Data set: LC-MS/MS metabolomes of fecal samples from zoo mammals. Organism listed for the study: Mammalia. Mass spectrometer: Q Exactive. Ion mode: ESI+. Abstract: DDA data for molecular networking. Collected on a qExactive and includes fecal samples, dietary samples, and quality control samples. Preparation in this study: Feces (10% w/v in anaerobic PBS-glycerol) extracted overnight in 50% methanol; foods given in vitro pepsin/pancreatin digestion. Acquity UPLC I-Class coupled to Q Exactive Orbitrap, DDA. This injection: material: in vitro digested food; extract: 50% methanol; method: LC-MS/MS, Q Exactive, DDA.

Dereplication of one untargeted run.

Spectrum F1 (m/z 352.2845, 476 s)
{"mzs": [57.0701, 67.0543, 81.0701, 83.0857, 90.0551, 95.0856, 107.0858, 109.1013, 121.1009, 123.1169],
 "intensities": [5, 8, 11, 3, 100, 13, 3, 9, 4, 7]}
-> FA 18:2 amide of alanine, C21H37NO3, [M+H]+ (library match).
Peak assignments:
m/z 57.0701 C4H9+
m/z 67.0543 C5H7+
m/z 81.0701 C6H9+
m/z 83.0857 C6H11+
m/z 90.0551 C3H8NO2+
m/z 95.0856 C7H11+
m/z 107.0858 C8H11+
m/z 109.1013 C8H13+
m/z 121.1009 C9H13+
m/z 123.1169 C9H15+

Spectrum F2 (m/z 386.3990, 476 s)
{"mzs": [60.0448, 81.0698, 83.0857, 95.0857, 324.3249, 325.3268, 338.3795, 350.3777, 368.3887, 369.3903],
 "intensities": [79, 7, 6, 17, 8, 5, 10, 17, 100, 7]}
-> Likely formula C24H51NO2 ([M+H]+, ion C24H52NO2+). Confidence 0.98.
Peak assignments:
m/z 60.0448 C2H6NO+
m/z 81.0698 C6H9+
m/z 83.0857 C6H11+
m/z 95.0857 C7H11+
m/z 350.3777 C24H48N+ (loss of 2 H2O)
m/z 368.3887 C24H50NO+ (loss of H2O)

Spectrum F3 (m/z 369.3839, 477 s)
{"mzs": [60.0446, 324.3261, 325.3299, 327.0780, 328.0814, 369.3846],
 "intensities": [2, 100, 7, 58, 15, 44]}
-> No confident match or formula.

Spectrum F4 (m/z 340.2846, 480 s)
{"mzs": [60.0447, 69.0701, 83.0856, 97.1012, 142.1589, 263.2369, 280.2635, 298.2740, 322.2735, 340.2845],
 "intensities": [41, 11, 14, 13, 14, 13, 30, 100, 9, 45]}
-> Likely formula C20H37NO3 ([M+H]+, ion C20H38NO3+). Class: Fatty Acyls. Confidence 0.80.
Peak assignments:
m/z 60.0447 C2H6NO+
m/z 69.0701 C5H9+
m/z 83.0856 C6H11+
m/z 97.1012 C7H13+
m/z 142.1589 C9H20N+
m/z 263.2369 C18H31O+ (loss of C2H7NO2)
m/z 280.2635 C18H34NO+ (loss of C2H4O2)
m/z 298.2740 C18H36NO2+ (loss of C2H2O)
m/z 322.2735 C20H36NO2+ (loss of H2O)
m/z 340.2845 C20H38NO3+ (precursor)

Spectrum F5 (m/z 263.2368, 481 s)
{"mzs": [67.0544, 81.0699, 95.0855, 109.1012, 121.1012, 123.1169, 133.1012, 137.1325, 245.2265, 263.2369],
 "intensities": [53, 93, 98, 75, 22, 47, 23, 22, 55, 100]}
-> Ion formula C18H31O+; adduct and structure open. Confidence 1.00.
Peak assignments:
m/z 67.0544 C5H7+
m/z 81.0699 C6H9+
m/z 95.0855 C7H11+
m/z 109.1012 C8H13+
m/z 121.1012 C9H13+
m/z 123.1169 C9H15+
m/z 133.1012 C10H13+
m/z 137.1325 C10H17+
m/z 245.2265 C18H29+ (loss of H2O)
m/z 263.2369 C18H31O+ (precursor)

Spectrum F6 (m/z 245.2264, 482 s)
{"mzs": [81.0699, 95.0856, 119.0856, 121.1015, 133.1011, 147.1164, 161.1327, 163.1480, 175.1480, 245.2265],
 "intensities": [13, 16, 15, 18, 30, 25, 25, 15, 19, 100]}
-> Formula only (level 4): ion C18H29+; adduct uncertain. Possibly an in-source product of F5.
Peak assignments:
m/z 81.0699 C6H9+
m/z 95.0856 C7H11+
m/z 119.0856 C9H11+
m/z 121.1015 C9H13+
m/z 133.1011 C10H13+
m/z 147.1164 C11H15+ (loss of C7H14)
m/z 161.1327 C12H17+ (loss of C6H12)
m/z 163.1480 C12H19+ (loss of C6H10)
m/z 175.1480 C13H19+ (loss of C5H10)
m/z 245.2265 C18H29+ (precursor)

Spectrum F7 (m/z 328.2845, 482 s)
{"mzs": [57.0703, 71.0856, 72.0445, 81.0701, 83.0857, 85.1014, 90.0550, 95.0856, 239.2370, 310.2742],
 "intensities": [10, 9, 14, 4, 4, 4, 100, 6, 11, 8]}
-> Formula C19H37NO3, ion [M+H]+. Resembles Ala-C16:0 (CCCCCCCCCCCCCCCC(=O)NC(C)C(=O)O) but not peak for peak; possibly an isomer. Branching and double-bond position are not determined by this spectrum.
Peak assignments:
m/z 57.0703 C4H9+
m/z 71.0856 C5H11+
m/z 81.0701 C6H9+
m/z 83.0857 C6H11+
m/z 85.1014 C6H13+
m/z 90.0550 C3H8NO2+
m/z 95.0856 C7H11+

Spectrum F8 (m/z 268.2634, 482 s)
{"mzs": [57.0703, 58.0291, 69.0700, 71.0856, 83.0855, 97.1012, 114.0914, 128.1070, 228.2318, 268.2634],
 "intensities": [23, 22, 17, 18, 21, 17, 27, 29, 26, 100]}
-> Ion formula C17H34NO+; adduct and structure open. Confidence 1.00.
Peak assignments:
m/z 57.0703 C4H9+
m/z 58.0291 C2H4NO+
m/z 69.0700 C5H9+
m/z 71.0856 C5H11+
m/z 83.0855 C6H11+
m/z 97.1012 C7H13+
m/z 114.0914 C6H12NO+
m/z 128.1070 C7H14NO+
m/z 228.2318 C14H30NO+ (loss of C3H4)
m/z 268.2634 C17H34NO+ (precursor)

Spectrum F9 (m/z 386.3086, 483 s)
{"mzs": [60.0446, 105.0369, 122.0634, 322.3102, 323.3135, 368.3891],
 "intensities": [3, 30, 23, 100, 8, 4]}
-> Likely formula C22H43NO2S ([M+H]+, ion C22H44NO2S+). Confidence 0.82.
Ranked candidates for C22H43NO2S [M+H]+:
CCCCCCCCC=CCCCCCCCC(=O)NCCCS(C)=O (in silico), p=19%
other, p=81%
Peak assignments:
m/z 105.0369 C4H9OS+
m/z 122.0634 C4H12NOS+
m/z 322.3102 C21H40NO+ (loss of CH4OS)

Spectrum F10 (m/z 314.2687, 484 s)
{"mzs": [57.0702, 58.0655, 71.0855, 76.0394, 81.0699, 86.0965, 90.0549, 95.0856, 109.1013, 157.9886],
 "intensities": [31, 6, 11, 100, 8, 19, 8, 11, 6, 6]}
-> C18H35NO3, [M+H]+: N-palmitoylglycine or an isomer (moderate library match). CCCCCCCCCCCCCCCC(=O)NCC(=O)O Chain, branch and double-bond positions are not determined.
Peak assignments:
m/z 57.0702 C4H9+
m/z 71.0855 C5H11+
m/z 76.0394 C2H6NO2+
m/z 81.0699 C6H9+
m/z 95.0856 C7H11+
m/z 109.1013 C8H13+

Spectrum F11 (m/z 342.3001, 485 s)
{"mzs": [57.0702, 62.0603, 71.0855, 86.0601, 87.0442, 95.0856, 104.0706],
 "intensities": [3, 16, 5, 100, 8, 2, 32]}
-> Level 2: GABA-C16:0 | C20H39NO3 | [M+H]+ | CCCCCCCCCCCCCCCC(=O)NCCCC(=O)O The isomer N-Stearoylglycine fits about as well.
Peak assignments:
m/z 57.0702 C4H9+
m/z 71.0855 C5H11+
m/z 86.0601 C4H8NO+
m/z 87.0442 C4H7O2+
m/z 95.0856 C7H11+
m/z 104.0706 C4H10NO2+

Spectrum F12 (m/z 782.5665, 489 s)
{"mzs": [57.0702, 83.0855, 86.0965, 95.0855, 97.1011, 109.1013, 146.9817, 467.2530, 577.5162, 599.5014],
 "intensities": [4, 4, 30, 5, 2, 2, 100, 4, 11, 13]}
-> [M+Na]+ of PC 34:1, C42H82NO8P. Confidence 0.93.
Peak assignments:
m/z 57.0702 C4H9+
m/z 83.0855 C6H11+
m/z 86.0965 C5H12N+
m/z 95.0855 C7H11+
m/z 146.9817 C2H5NaO4P+
m/z 467.2530 C23H41NaO6P+
m/z 577.5162 C35H70NaO4+

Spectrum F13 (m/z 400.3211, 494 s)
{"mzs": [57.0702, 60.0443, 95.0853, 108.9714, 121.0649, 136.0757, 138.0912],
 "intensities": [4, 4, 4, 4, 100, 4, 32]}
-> Likely formula C26H41NO2 ([M+H]+, ion C26H42NO2+). Class: Phenols. Confidence 0.79.
Peak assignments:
m/z 57.0702 C4H9+
m/z 60.0443 C2H6NO+
m/z 121.0649 C8H9O+
m/z 138.0912 C8H12NO+

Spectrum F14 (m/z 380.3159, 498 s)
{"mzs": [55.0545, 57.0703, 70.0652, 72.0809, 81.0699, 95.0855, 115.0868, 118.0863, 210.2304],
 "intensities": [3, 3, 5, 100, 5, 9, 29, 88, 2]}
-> Likely formula C23H41NO3 ([M+H]+, ion C23H42NO3+). Class: Carboxylic acids and derivatives. Confidence 0.94.
Peak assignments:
m/z 70.0652 C4H8N+
m/z 72.0809 C4H10N+
m/z 81.0699 C6H9+
m/z 95.0855 C7H11+
m/z 118.0863 C5H12NO2+

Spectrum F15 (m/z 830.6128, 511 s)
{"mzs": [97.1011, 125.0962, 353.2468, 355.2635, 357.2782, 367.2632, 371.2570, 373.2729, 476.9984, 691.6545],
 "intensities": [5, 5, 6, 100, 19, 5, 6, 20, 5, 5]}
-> Not annotated.

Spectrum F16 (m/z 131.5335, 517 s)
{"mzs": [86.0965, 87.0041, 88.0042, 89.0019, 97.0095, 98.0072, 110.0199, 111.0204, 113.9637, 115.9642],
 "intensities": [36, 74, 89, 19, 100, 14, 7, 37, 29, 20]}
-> No annotation.

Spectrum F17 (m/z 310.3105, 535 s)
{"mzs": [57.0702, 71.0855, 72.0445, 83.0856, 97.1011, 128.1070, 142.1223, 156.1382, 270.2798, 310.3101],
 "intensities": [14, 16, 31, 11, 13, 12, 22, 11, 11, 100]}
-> Likely formula C20H39NO ([M+H]+, ion C20H40NO+). Confidence 0.82.
Peak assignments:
m/z 57.0702 C4H9+
m/z 71.0855 C5H11+
m/z 72.0445 C3H6NO+
m/z 83.0856 C6H11+
m/z 97.1011 C7H13+
m/z 128.1070 C7H14NO+
m/z 142.1223 C8H16NO+
m/z 156.1382 C9H18NO+
m/z 270.2798 C17H36NO+ (loss of C3H4)
m/z 310.3101 C20H40NO+ (precursor)

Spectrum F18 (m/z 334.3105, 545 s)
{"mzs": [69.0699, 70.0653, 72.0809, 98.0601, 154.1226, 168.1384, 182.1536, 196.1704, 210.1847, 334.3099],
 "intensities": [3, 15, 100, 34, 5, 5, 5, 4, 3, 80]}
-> Ion formula C22H40NO+; adduct and structure open. Confidence 1.00.
Peak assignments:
m/z 70.0653 C4H8N+
m/z 72.0809 C4H10N+
m/z 98.0601 C5H8NO+
m/z 154.1226 C9H16NO+
m/z 168.1384 C10H18NO+
m/z 182.1536 C11H20NO+
m/z 196.1704 C12H22NO+
m/z 334.3099 C22H40NO+ (precursor)

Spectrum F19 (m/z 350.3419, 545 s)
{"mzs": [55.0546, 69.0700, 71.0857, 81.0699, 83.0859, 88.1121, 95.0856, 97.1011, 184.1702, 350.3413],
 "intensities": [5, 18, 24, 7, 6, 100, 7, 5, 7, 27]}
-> C23H43NO, [M+H]+: *NCCCCC with * = one 18:2 acyl chain or an isomer (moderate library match).
Peak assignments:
m/z 55.0546 C4H7+
m/z 69.0700 C5H9+
m/z 71.0857 C5H11+
m/z 81.0699 C6H9+
m/z 83.0859 C6H11+
m/z 88.1121 C5H14N+
m/z 95.0856 C7H11+
m/z 97.1011 C7H13+
m/z 184.1702 C11H22NO+
m/z 350.3413 C23H44NO+ (precursor)

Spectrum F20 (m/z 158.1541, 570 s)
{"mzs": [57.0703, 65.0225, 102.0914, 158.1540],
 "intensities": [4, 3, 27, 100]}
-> Likely formula C9H19NO ([M+H]+, ion C9H20NO+). Confidence 0.92.
Ranked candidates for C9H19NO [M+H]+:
N-tert-butyl-2,2-dimethylpropanamide, CC(C)(C)NC(=O)C(C)(C)C, p=11%
3-(tert-butylamino)pentan-2-one, CCC(NC(C)(C)C)C(C)=O, p=5%
1-(tert-butylamino)pentan-2-one, CCCC(=O)CNC(C)(C)C, p=4%
other, p=80%
Peak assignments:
m/z 57.0703 C4H9+
m/z 102.0914 C5H12NO+ (loss of C4H8)
m/z 158.1540 C9H20NO+ (precursor)
